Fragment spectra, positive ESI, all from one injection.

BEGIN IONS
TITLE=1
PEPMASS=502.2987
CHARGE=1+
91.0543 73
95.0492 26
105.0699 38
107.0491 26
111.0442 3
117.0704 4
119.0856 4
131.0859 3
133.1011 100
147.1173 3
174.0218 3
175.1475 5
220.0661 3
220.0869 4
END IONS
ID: Peaks explained: 133.1011 C10H13+, 105.0699 C8H9+, 91.0543 C7H7+. The ion is C29H44NO4S+. Likely class: Prenol lipids. (p = 1.00). tR 399 s.

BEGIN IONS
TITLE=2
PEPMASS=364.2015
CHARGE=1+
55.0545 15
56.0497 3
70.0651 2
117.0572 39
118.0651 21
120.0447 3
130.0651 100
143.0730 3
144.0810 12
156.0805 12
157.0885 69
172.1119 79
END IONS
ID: Marker ions: 130.0651 indolylmethyl (quinolinium). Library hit: Bucindolol; C22H25N3O2; [M+H]+; CC(C)(Cc1c[nH]c2ccccc12)NCC(O)COc1ccccc1C#N. tR 400 s.

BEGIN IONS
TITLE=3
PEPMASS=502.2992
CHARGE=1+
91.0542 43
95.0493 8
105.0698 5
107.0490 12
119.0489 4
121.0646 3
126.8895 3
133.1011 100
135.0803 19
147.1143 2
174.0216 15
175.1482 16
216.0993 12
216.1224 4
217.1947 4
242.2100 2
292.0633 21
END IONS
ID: Fragments: 292.0633 C14H14NO4S+, 133.1011 C10H13+, 91.0542 C7H7+. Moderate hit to Avasimibe, CC(C)c1cc(C(C)C)c(CC(=O)NS(=O)(=O)Oc2c(C(C)C)cccc2C(C)C)c(C(C)C)c1; C29H43NO4S as [M+H]+. The formula is firmer than the structure. Compound class: Lipids and lipid-like molecules / Prenol lipids. tR 401 s.

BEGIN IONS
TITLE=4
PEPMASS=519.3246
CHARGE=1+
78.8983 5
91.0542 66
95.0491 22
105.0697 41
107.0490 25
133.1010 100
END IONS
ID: Peaks explained: 133.1010 C10H13+, 105.0697 C8H9+, 91.0542 C7H7+. Best structure, with high confidence: Avasimibe, CC(C)c1cc(C(C)C)c(CC(=O)NS(=O)(=O)Oc2c(C(C)C)cccc2C(C)C)c(C(C)C)c1 (C29H43NO4S, [M+NH4]+). Likely class: Prenol lipids. (p = 0.98). tR 402 s.
Candidates for C29H43NO4S [M+NH4]+, with the chance of each: Avasimibe, CC(C)c1cc(C(C)C)c(CC(=O)NS(=O)(=O)Oc2c(C(C)C)cccc2C(C)C)c(C(C)C)c1, p=98% | other, p=2%

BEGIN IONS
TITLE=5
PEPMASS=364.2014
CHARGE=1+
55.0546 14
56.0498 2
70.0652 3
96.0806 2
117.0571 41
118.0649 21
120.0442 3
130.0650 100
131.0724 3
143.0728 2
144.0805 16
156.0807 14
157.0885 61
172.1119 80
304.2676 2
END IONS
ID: Level 2: Bucindolol | C22H25N3O2 | [M+H]+ | CC(C)(Cc1c[nH]c2ccccc12)NCC(O)COc1ccccc1C#N. Class: Organoheterocyclic compounds > Indoles and derivatives. tR 403 s.

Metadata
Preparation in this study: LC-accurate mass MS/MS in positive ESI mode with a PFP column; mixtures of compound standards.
Material: mixture of reference compounds (metabolites and exposome chemicals)
Run type: standard
Method: positive ESI, PFP column
Data set: 2022 CASMI Contest - Raw Data
Keywords: CASMI Metabolomics
